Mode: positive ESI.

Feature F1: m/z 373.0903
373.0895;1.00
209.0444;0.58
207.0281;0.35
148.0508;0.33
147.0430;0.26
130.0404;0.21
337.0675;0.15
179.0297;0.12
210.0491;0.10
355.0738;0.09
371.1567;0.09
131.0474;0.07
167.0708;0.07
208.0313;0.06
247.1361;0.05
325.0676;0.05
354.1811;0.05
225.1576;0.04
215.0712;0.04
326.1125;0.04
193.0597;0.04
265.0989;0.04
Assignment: Ion C19H17O8+, likely [M+H]+ of C19H16O8; structure open. Class: Coumarinolignans. Elutes at 3.6 min.
Annotated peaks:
- m/z 373.0895 C19H17O8+ precursor
- m/z 337.0675 C19H13O6+ loss of 2 H2O
- m/z 325.0676 C18H13O6+ loss of CH4O2
- m/z 215.0712 C13H11O3+ loss of C6H6O5
- m/z 209.0444 C10H9O5+ loss of C9H8O3
- m/z 207.0281 C10H7O5+ loss of C9H10O3
- m/z 167.0708 C9H11O3+
- m/z 147.0430 C9H7O2+
- m/z 131.0474 C9H7O+
Structure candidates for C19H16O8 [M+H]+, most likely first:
- COc1c2c(cc3ccc(=O)oc13)OC(c1ccc(O)c(O)c1)C(CO)O2 0.12
- COc1cc2ccc(=O)oc2c2c1OC(c1ccc(O)c(O)c1)C(CO)O2 (in silico) 0.06
- COc1cc2ccc(=O)oc2c2c1OC(CO)C(c1ccc(O)c(O)c1)O2 (in silico) 0.04
- none of these 0.78

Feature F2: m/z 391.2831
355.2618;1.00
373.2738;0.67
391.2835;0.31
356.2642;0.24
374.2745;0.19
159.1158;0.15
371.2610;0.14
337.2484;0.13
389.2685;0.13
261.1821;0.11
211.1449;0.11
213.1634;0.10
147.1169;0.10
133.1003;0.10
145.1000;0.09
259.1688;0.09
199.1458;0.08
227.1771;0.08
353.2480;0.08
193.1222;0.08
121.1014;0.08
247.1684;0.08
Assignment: Ion formula C24H39O4+; adduct and structure open. Class: Steroids and steroid derivatives. Elutes at 4.6 min.
Annotated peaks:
- m/z 391.2835 C24H39O4+ precursor
- m/z 373.2738 C24H37O3+ loss of H2O
- m/z 355.2618 C24H35O2+ loss of 2 H2O
- m/z 337.2484 C24H33O+ loss of 3 H2O
- m/z 261.1821 C17H25O2+ loss of C7H14O2
- m/z 259.1688 C17H23O2+ loss of C7H16O2
- m/z 247.1684 C16H23O2+ loss of C8H16O2
- m/z 227.1771 C17H23+ loss of C7H16O4
- m/z 213.1634 C16H21+ loss of C8H18O4
- m/z 211.1449 C16H19+ loss of C8H20O4
- m/z 199.1458 C15H19+ loss of C9H20O4
- m/z 193.1222 C12H17O2+ loss of C12H22O2
- m/z 159.1158 C12H15+
- m/z 147.1169 C11H15+
- m/z 145.1000 C11H13+
- m/z 133.1003 C10H13+
- m/z 121.1014 C9H13+

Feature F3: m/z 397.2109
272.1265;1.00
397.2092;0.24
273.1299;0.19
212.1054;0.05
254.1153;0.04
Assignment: Ion formula C23H29N2O4+; adduct and structure open. Elutes at 4.9 min.
Annotated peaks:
- m/z 397.2092 C23H29N2O4+ precursor
- m/z 272.1265 C16H18NO3+ loss of C7H11NO
- m/z 254.1153 C16H16NO2+ loss of C7H13NO2
- m/z 212.1054 C14H14NO+ loss of C9H15NO3

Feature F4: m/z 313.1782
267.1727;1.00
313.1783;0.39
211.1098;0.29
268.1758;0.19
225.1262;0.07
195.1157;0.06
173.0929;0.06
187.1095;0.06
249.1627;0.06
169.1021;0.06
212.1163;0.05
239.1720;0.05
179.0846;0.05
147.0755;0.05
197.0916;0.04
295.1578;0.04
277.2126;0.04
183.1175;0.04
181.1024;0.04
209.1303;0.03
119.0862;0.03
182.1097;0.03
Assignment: Ion formula C20H25O3+; adduct and structure open. Elutes at 4.0 min.
Annotated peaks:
- m/z 313.1783 C20H25O3+ precursor
- m/z 267.1727 C19H23O+ loss of CH2O2
- m/z 249.1627 C19H21+ loss of CH2O2 + H2O
- m/z 225.1262 C16H17O+ loss of C4H8O2
- m/z 211.1098 C15H15O+ loss of C5H10O2
- m/z 195.1157 C15H15+ loss of C5H10O3
- m/z 187.1095 C13H15O+ loss of C7H10O2
- m/z 179.0846 C14H11+ loss of C6H14O3

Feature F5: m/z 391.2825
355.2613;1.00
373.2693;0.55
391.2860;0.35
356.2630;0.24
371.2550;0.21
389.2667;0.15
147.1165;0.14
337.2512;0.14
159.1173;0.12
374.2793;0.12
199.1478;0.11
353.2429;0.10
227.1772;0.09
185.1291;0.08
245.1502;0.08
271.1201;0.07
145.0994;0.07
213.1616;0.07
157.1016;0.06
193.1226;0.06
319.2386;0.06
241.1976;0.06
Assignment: Ion formula C24H39O4+; adduct and structure open. Class: Steroids and steroid derivatives. Elutes at 4.7 min.
Annotated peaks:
- m/z 391.2860 C24H39O4+ precursor
- m/z 373.2693 C24H37O3+ loss of H2O
- m/z 355.2613 C24H35O2+ loss of 2 H2O
- m/z 337.2512 C24H33O+ loss of 3 H2O
- m/z 319.2386 C24H31+ loss of H8O4
- m/z 245.1502 C16H21O2+ loss of C8H18O2
- m/z 227.1772 C17H23+ loss of C7H16O4
- m/z 213.1616 C16H21+ loss of C8H18O4
- m/z 199.1478 C15H19+ loss of C9H20O4
- m/z 193.1226 C12H17O2+ loss of C12H22O2
- m/z 159.1173 C12H15+
- m/z 157.1016 C12H13+
- m/z 147.1165 C11H15+
- m/z 145.0994 C11H13+

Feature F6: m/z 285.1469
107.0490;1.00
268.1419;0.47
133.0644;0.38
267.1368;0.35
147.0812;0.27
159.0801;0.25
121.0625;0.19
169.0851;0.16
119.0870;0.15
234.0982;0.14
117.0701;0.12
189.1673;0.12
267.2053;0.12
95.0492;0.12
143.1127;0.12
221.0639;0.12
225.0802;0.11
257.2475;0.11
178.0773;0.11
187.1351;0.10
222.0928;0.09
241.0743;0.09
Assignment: Ion formula probably C18H21O3+. Elutes at 3.7 min.
Annotated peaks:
- m/z 267.1368 C18H19O2+ loss of H2O
- m/z 169.0851 C9H13O3+ loss of C9H8
- m/z 159.0801 C11H11O+ loss of C7H10O2
- m/z 147.0812 C10H11O+ loss of C8H10O2
- m/z 133.0644 C9H9O+ loss of C9H12O2
- m/z 121.0625 C8H9O+ loss of C10H12O2
- m/z 117.0701 C9H9+ loss of C9H12O3
- m/z 107.0490 C7H7O+ loss of C11H14O2
- m/z 95.0492 C6H7O+ loss of C12H14O2

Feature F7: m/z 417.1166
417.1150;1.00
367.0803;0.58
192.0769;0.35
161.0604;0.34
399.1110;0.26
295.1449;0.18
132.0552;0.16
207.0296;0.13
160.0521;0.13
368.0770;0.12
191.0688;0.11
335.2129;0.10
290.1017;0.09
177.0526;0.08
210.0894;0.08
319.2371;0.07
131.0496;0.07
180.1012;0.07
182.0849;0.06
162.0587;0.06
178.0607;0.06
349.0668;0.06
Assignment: Ion C21H21O9+, likely [M+H]+ of C21H20O9; structure open. Elutes at 3.9 min.
Annotated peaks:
- m/z 417.1150 C21H21O9+ precursor
- m/z 367.0803 C20H15O7+ loss of CH6O2
- m/z 349.0668 C20H13O6+ loss of CH8O3
- m/z 207.0296 C10H7O5+
- m/z 191.0688 C11H11O3+
- m/z 177.0526 C10H9O3+
- m/z 161.0604 C10H9O2+
- m/z 131.0496 C9H7O+
Structure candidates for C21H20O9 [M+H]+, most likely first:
- Cleomiscosin C, COc1cc(C2Oc3c(OC)cc4ccc(=O)oc4c3OC2CO)cc(OC)c1O 0.31
- Clemiscosin D, COc1cc(C2Oc3c(c(OC)cc4ccc(=O)oc34)OC2CO)cc(OC)c1O 0.18
- Aleuritin, COc1cc(C2Oc3c(OC)cc4oc(=O)ccc4c3OC2CO)cc(OC)c1O 0.09
- COc1cc2ccc(=O)oc2c2c1OC(CO)C(c1ccc(O)c(OC)c1OC)O2 0.05
- none of these 0.37

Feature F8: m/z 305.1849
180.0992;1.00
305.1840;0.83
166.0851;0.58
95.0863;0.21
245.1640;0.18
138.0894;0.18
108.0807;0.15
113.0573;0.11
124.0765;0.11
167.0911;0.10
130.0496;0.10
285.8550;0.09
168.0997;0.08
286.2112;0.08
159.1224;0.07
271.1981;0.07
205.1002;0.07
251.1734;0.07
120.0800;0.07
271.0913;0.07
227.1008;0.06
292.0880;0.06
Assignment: Ion formula C17H25N2O3+; adduct and structure open. Elutes at 3.4 min.
Annotated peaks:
- m/z 305.1840 C17H25N2O3+ precursor
- m/z 251.1734 C14H23N2O2+ loss of C3H2O
- m/z 245.1640 C15H21N2O+ loss of C2H4O2
- m/z 205.1002 C16H13+ loss of CH12N2O3
- m/z 180.0992 C10H14NO2+ loss of C7H11NO
- m/z 168.0997 C9H14NO2+ loss of C8H11NO
- m/z 166.0851 C9H12NO2+ loss of C8H13NO
- m/z 138.0894 C8H12NO+ loss of C9H13NO2
- m/z 130.0496 C5H8NO3+ loss of C12H17N
- m/z 124.0765 C7H10NO+ loss of C10H15NO2
- m/z 120.0800 C8H10N+ loss of C9H15NO3
- m/z 113.0573 C6H9O2+ loss of C11H16N2O
- m/z 108.0807 C7H10N+ loss of C10H15NO3
- m/z 95.0863 C7H11+

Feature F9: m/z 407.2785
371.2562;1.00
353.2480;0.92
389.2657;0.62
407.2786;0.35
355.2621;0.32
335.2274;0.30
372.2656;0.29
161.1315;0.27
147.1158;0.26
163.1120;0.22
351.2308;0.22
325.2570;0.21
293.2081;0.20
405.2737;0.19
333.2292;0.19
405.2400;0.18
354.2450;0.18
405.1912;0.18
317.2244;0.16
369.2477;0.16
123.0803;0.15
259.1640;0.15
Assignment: Ion formula C24H39O5+; adduct and structure open. Class: Steroids and steroid derivatives. Elutes at 4.6 min.
Annotated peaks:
- m/z 389.2657 C24H37O4+ loss of H2O
- m/z 371.2562 C24H35O3+ loss of 2 H2O
- m/z 353.2480 C24H33O2+ loss of 3 H2O
- m/z 317.2244 C24H29+ loss of H10O5
- m/z 293.2081 C18H29O3+ loss of C6H10O2
- m/z 163.1120 C11H15O+
- m/z 161.1315 C12H17+
- m/z 147.1158 C11H15+
- m/z 123.0803 C8H11O+

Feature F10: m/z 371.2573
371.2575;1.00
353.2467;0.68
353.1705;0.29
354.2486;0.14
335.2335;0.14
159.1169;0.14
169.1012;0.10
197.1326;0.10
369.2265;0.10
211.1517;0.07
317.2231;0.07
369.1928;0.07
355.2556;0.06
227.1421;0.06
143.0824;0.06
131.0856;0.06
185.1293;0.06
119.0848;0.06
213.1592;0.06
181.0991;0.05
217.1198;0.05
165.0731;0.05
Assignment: Ion formula C24H35O3+; adduct and structure open. May be an in-source fragment. Elutes at 4.2 min.
Annotated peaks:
- m/z 371.2575 C24H35O3+ precursor
- m/z 353.2467 C24H33O2+ loss of H2O
- m/z 335.2335 C24H31O+ loss of 2 H2O
- m/z 317.2231 C24H29+ loss of 3 H2O
- m/z 227.1421 C16H19O+ loss of C8H16O2
- m/z 217.1198 C14H17O2+ loss of C10H18O
- m/z 197.1326 C15H17+ loss of C9H18O3
- m/z 185.1293 C14H17+ loss of C10H18O3
- m/z 181.0991 C14H13+ loss of C10H22O3
- m/z 169.1012 C13H13+
- m/z 159.1169 C12H15+
- m/z 131.0856 C10H11+
- m/z 119.0848 C9H11+

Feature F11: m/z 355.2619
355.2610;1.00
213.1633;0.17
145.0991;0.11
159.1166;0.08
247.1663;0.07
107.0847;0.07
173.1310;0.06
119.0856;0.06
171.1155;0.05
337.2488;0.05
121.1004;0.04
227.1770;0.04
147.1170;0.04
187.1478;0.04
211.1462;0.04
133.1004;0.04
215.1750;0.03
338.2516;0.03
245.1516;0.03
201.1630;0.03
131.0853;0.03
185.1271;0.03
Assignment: Ion formula C24H35O2+; adduct and structure open. Class: Steroids and steroid derivatives. May be an in-source fragment. Elutes at 4.7 min.
Annotated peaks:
- m/z 355.2610 C24H35O2+ precursor
- m/z 337.2488 C24H33O+ loss of H2O
- m/z 247.1663 C16H23O2+ loss of C8H12
- m/z 245.1516 C16H21O2+ loss of C8H14
- m/z 227.1770 C17H23+ loss of C7H12O2
- m/z 213.1633 C16H21+ loss of C8H14O2
- m/z 211.1462 C16H19+ loss of C8H16O2
- m/z 201.1630 C15H21+ loss of C9H14O2
- m/z 187.1478 C14H19+ loss of C10H16O2
- m/z 173.1310 C13H17+ loss of C11H18O2
- m/z 171.1155 C13H15+ loss of C11H20O2
- m/z 159.1166 C12H15+ loss of C12H20O2
- m/z 147.1170 C11H15+
- m/z 145.0991 C11H13+
- m/z 133.1004 C10H13+
- m/z 131.0853 C10H11+
- m/z 121.1004 C9H13+
- m/z 119.0856 C9H11+
- m/z 107.0847 C8H11+

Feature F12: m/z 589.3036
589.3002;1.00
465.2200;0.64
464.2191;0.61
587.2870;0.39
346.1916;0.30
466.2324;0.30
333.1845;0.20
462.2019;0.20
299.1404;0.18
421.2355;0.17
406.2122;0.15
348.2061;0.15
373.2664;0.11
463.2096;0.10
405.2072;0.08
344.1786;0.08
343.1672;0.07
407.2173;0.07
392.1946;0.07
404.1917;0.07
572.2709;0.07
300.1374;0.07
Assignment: Ion C33H41N4O6+, likely [M+H]+ of C33H40N4O6; structure open. Class: Tetrapyrroles and derivatives. Elutes at 4.8 min.
Annotated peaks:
- m/z 589.3002 C33H41N4O6+ precursor
- m/z 572.2709 C33H38N3O6+ loss of NH3
- m/z 465.2200 C28H33O6+ loss of C5H8N4
- m/z 463.2096 C28H31O6+ loss of C5H10N4
- m/z 348.2061 C22H26N3O+
- m/z 344.1786 C15H26N3O6+
- m/z 343.1672 C24H23O2+
- m/z 333.1845 C23H25O2+
- m/z 300.1374 C21H18NO+
- m/z 299.1404 C22H19O+
Structure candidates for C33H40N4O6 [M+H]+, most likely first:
- CC=C1C(=Cc2[nH]c(C=C3N=C(CC4NC(=O)C(CC)=C4C)C(C)=C3CCC(=O)O)c(CCC(=O)O)c2C)NC(=O)C1C (in silico) 0.11
- none of these 0.89

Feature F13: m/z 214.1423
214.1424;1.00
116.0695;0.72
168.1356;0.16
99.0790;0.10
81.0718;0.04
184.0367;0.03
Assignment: Ion C11H20NO3+, likely [M+H]+ of C11H19NO3; structure open. Class: Carboxylic acids and derivatives. Elutes at 3.6 min.
Annotated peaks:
- m/z 214.1424 C11H20NO3+ precursor
- m/z 168.1356 C10H18NO+ loss of CH2O2
- m/z 116.0695 C5H10NO2+ loss of C6H10O
- m/z 99.0790 C6H11O+ loss of C5H9NO2
Structure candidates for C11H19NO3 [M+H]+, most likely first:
- 1-(4-methylpentanoyl)pyrrolidine-2-carboxylic acid, CC(C)CCC(=O)N1CCCC1C(=O)O (in silico) 0.10
- 1-hexanoylpyrrolidine-2-carboxylic acid, CCCCCC(=O)N1CCCC1C(=O)O 0.04
- none of these 0.86

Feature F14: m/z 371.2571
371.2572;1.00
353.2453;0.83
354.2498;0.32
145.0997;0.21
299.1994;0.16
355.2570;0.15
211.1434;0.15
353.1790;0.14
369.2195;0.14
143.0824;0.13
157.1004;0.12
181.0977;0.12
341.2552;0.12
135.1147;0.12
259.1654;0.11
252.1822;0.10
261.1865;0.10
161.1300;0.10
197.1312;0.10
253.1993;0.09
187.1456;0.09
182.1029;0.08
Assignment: Ion formula C24H35O3+; adduct and structure open. May be an in-source fragment. Elutes at 4.1 min.
Annotated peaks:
- m/z 353.2453 C24H33O2+ loss of H2O
- m/z 299.1994 C20H27O2+ loss of C4H8O
- m/z 259.1654 C17H23O2+ loss of C7H12O
- m/z 197.1312 C15H17+ loss of C9H18O3
- m/z 187.1456 C14H19+ loss of C10H16O3
- m/z 161.1300 C12H17+
- m/z 157.1004 C12H13+
- m/z 145.0997 C11H13+
- m/z 135.1147 C10H15+

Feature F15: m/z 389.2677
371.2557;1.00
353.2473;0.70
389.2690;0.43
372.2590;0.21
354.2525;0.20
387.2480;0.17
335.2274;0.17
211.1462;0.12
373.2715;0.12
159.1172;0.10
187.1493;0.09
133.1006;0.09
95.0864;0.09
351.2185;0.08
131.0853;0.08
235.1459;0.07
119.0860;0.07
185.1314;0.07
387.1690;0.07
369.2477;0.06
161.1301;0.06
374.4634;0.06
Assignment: Ion formula C24H37O4+; adduct and structure open. Class: Steroids and steroid derivatives. Elutes at 4.1 min.
Annotated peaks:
- m/z 389.2690 C24H37O4+ precursor
- m/z 371.2557 C24H35O3+ loss of H2O
- m/z 353.2473 C24H33O2+ loss of 2 H2O
- m/z 211.1462 C16H19+ loss of C8H18O4
- m/z 185.1314 C14H17+
- m/z 161.1301 C12H17+
- m/z 159.1172 C12H15+
- m/z 133.1006 C10H13+
- m/z 131.0853 C10H11+
- m/z 119.0860 C9H11+
- m/z 95.0864 C7H11+

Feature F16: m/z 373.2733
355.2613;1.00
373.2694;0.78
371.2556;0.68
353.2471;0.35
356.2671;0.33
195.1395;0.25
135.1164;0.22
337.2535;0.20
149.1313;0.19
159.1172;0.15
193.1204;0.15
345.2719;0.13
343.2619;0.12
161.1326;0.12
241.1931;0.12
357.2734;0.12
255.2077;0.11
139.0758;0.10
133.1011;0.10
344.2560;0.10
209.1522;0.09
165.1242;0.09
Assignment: Ion formula probably C24H37O3+. Class: Steroids and steroid derivatives. Elutes at 4.5 min.
Annotated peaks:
- m/z 373.2694 C24H37O3+ precursor
- m/z 355.2613 C24H35O2+ loss of H2O
- m/z 343.2619 C23H35O2+ loss of CH2O
- m/z 337.2535 C24H33O+ loss of 2 H2O
- m/z 255.2077 C19H27+ loss of C5H10O3
- m/z 241.1931 C18H25+ loss of C6H12O3
- m/z 209.1522 C13H21O2+ loss of C11H16O
- m/z 193.1204 C12H17O2+ loss of C12H20O
- m/z 161.1326 C12H17+
- m/z 159.1172 C12H15+
- m/z 149.1313 C11H17+
- m/z 139.0758 C8H11O2+
- m/z 135.1164 C10H15+
- m/z 133.1011 C10H13+

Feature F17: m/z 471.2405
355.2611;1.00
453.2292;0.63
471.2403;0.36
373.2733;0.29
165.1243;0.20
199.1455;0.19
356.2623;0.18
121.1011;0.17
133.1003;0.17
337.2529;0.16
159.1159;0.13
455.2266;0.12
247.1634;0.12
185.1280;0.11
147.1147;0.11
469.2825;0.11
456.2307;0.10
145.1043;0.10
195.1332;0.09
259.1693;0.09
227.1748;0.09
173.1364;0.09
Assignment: Ion formula C24H39O7S+; adduct and structure open. Class: Steroids and steroid derivatives. Elutes at 4.5 min.
Annotated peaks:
- m/z 471.2403 C24H39O7S+ precursor
- m/z 453.2292 C24H37O6S+ loss of H2O
- m/z 373.2733 C24H37O3+ loss of H2O4S
- m/z 355.2611 C21H39O2S+ loss of C3O5
- m/z 199.1455 C15H19+
- m/z 173.1364 C10H21S+
- m/z 159.1159 C12H15+
- m/z 147.1147 C11H15+
- m/z 145.1043 C8H17S+
- m/z 133.1003 C10H13+
- m/z 121.1011 C9H13+

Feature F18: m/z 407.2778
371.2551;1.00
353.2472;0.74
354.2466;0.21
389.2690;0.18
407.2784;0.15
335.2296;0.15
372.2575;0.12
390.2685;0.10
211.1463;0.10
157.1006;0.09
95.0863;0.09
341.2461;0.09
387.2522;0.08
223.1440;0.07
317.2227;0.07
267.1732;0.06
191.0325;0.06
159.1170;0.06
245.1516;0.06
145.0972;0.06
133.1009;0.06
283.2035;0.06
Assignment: Ion formula C24H39O5+; adduct and structure open. Class: Steroids and steroid derivatives. Elutes at 4.2 min.
Annotated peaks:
- m/z 407.2784 C24H39O5+ precursor
- m/z 389.2690 C24H37O4+ loss of H2O
- m/z 371.2551 C24H35O3+ loss of 2 H2O
- m/z 353.2472 C24H33O2+ loss of 3 H2O
- m/z 341.2461 C23H33O2+ loss of CH6O3
- m/z 317.2227 C24H29+ loss of H10O5
- m/z 245.1516 C16H21O2+ loss of C8H18O3
- m/z 211.1463 C16H19+ loss of C8H20O5
- m/z 191.0325 C10H7O4+
- m/z 159.1170 C12H15+
- m/z 157.1006 C12H13+
- m/z 133.1009 C10H13+
- m/z 95.0863 C7H11+

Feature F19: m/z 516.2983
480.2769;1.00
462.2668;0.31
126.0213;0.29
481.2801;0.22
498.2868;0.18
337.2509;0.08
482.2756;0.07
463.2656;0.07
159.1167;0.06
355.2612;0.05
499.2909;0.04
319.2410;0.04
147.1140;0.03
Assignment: C26H45NO7S, seen as [M+H]+. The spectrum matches taurohyocholic acid, CC(CCC(=O)NCCS(=O)(=O)O)C1CCC2C3C(O)C(O)C4CC(O)CCC4(C)C3CCC12C (MSI level 2). Belongs to Lipids and lipid-like molecules / Steroids and steroid derivatives. Elutes at 3.9 min.
Annotated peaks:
- m/z 498.2868 C26H44NO6S+ loss of H2O
- m/z 480.2769 C26H42NO5S+ loss of 2 H2O
- m/z 463.2656 C23H43O7S+ loss of C3H3N
- m/z 462.2668 C26H40NO4S+ loss of 3 H2O
- m/z 126.0213 C2H8NO3S+

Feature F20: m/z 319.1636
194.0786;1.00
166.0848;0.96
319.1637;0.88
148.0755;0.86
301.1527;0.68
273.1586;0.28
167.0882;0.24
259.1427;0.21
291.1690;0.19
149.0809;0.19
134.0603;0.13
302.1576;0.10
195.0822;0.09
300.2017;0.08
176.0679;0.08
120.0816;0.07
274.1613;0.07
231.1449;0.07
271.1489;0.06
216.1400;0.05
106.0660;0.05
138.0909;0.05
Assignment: Ion C17H23N2O4+, likely [M+H]+ of C17H22N2O4; structure open. Elutes at 3.5 min.
Annotated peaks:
- m/z 319.1637 C17H23N2O4+ precursor
- m/z 301.1527 C17H21N2O3+ loss of H2O
- m/z 291.1690 C16H23N2O3+ loss of CO
- m/z 273.1586 C16H21N2O2+ loss of CH2O2
- m/z 259.1427 C15H19N2O2+ loss of C2H4O2
- m/z 194.0786 C10H12NO3+ loss of C7H11NO
- m/z 176.0679 C10H10NO2+ loss of C7H13NO2
- m/z 166.0848 C9H12NO2+ loss of C8H11NO2
- m/z 148.0755 C9H10NO+ loss of C8H13NO3
- m/z 138.0909 C8H12NO+ loss of C9H11NO3
- m/z 134.0603 C8H8NO+ loss of C9H15NO3
- m/z 120.0816 C8H10N+ loss of C9H13NO4
- m/z 106.0660 C7H8N+

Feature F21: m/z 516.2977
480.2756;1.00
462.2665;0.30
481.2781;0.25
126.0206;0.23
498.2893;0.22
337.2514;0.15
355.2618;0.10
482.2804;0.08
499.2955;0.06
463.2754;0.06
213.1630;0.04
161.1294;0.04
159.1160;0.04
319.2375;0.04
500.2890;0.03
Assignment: [M+H]+, C26H45NO7S, CC(CCC(=O)NCCS(=O)(=O)O)C1CCC2C3C(O)C(O)C4CC(O)CCC4(C)C3CCC12C, taurohyocholic acid [level 2]. Class: Lipids and lipid-like molecules / Steroids and steroid derivatives. Elutes at 3.9 min.
Annotated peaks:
- m/z 498.2893 C26H44NO6S+ loss of H2O
- m/z 480.2756 C26H42NO5S+ loss of 2 H2O
- m/z 462.2665 C26H40NO4S+ loss of 3 H2O
- m/z 319.2375 C24H31+ loss of C2H15NO7S
- m/z 126.0206 C2H8NO3S+

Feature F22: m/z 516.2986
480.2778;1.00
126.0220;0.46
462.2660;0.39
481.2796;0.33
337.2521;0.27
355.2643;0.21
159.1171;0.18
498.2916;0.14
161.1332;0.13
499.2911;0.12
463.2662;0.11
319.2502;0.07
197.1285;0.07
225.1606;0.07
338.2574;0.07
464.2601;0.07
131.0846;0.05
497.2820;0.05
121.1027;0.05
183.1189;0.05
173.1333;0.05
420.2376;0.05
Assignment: C26H45NO7S, [M+H]+: taurohyocholic acid or an isomer (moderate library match). CC(CCC(=O)NCCS(=O)(=O)O)C1CCC2C3C(O)C(O)C4CC(O)CCC4(C)C3CCC12C. Class: Lipids and lipid-like molecules / Steroids and steroid derivatives. Elutes at 4.0 min.
Annotated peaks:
- m/z 480.2778 C26H42NO5S+ loss of 2 H2O
- m/z 463.2662 C23H43O7S+ loss of C3H3N
- m/z 462.2660 C26H40NO4S+ loss of 3 H2O
- m/z 126.0220 C2H8NO3S+

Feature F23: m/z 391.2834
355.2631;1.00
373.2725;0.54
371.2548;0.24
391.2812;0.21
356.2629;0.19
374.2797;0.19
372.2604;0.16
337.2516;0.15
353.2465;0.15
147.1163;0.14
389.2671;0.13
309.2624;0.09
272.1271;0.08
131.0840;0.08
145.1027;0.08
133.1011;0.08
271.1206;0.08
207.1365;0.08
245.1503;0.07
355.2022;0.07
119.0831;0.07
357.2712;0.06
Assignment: Ion formula C24H39O4+; adduct and structure open. Class: Steroids and steroid derivatives. Elutes at 4.6 min.
Annotated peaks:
- m/z 391.2812 C24H39O4+ precursor
- m/z 373.2725 C24H37O3+ loss of H2O
- m/z 355.2631 C24H35O2+ loss of 2 H2O
- m/z 337.2516 C24H33O+ loss of 3 H2O
- m/z 245.1503 C16H21O2+ loss of C8H18O2
- m/z 207.1365 C13H19O2+ loss of C11H20O2
- m/z 147.1163 C11H15+
- m/z 133.1011 C10H13+
- m/z 131.0840 C10H11+
- m/z 119.0831 C9H11+

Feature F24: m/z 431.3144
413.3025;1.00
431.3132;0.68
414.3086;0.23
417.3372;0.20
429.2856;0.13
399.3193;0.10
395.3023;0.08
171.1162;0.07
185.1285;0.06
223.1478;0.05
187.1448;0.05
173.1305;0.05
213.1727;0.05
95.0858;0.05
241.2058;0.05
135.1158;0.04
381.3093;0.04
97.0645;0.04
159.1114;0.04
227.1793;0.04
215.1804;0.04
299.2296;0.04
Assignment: Ion formula C27H43O4+; adduct and structure open. Elutes at 4.9 min.
Annotated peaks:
- m/z 431.3132 C27H43O4+ precursor
- m/z 413.3025 C27H41O3+ loss of H2O
- m/z 227.1793 C17H23+
- m/z 223.1478 C17H19+
- m/z 173.1305 C13H17+
- m/z 171.1162 C13H15+
- m/z 135.1158 C10H15+
- m/z 97.0645 C6H9O+
- m/z 95.0858 C7H11+

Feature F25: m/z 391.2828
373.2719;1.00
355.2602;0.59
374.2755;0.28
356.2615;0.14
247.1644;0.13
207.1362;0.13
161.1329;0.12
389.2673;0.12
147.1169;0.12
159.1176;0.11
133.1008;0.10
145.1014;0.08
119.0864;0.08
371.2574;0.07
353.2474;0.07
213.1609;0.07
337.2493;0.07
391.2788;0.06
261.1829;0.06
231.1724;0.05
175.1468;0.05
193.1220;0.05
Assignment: Ion formula C24H39O4+; adduct and structure open. Class: Steroids and steroid derivatives. Elutes at 4.8 min.
Annotated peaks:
- m/z 391.2788 C24H39O4+ precursor
- m/z 373.2719 C24H37O3+ loss of H2O
- m/z 355.2602 C24H35O2+ loss of 2 H2O
- m/z 337.2493 C24H33O+ loss of 3 H2O
- m/z 261.1829 C17H25O2+ loss of C7H14O2
- m/z 231.1724 C16H23O+ loss of C8H16O3
- m/z 213.1609 C16H21+ loss of C8H18O4
- m/z 207.1362 C13H19O2+ loss of C11H20O2
- m/z 193.1220 C12H17O2+ loss of C12H22O2
- m/z 175.1468 C13H19+
- m/z 161.1329 C12H17+
- m/z 147.1169 C11H15+
- m/z 145.1014 C11H13+
- m/z 133.1008 C10H13+
- m/z 119.0864 C9H11+

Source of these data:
Organism or sample type: Mus musculus
MS platform: maXis
Study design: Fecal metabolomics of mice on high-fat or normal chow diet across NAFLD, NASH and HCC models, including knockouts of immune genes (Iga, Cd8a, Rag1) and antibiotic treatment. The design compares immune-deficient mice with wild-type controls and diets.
Treatment: high-fat diet
Time: 5 months
Antibiotics: none
Strain: C57Bl/6
Health: FVB, NASH driven HCC
Method: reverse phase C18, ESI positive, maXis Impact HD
Material: feces
Extract: ethanol-water (9:1)
Project: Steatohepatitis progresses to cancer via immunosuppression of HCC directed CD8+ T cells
